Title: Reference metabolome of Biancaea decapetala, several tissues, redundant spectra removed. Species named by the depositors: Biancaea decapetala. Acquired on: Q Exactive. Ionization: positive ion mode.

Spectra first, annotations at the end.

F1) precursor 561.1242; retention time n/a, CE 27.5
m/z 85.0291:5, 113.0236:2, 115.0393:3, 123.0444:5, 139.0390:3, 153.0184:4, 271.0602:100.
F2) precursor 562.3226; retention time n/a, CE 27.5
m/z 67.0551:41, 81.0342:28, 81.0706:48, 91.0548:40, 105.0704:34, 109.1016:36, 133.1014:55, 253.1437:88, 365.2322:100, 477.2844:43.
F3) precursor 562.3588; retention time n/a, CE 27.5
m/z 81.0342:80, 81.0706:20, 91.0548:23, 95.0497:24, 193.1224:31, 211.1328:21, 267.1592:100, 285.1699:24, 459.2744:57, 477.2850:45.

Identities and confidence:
F1 (561.1242): Tentative composition C26H25O14+. (p = 0.81)
F2 (562.3226): C27H48NO11+; most likely C27H44O11 as [M+NH4]+. No structure assigned.
F3 (562.3588): Fragments: 267.1592 C15H23O4+, 81.0342 C5H5O+. C28H52NO10+; most likely C28H48O10 as [M+NH4]+. No structure assigned. (p = 0.98)
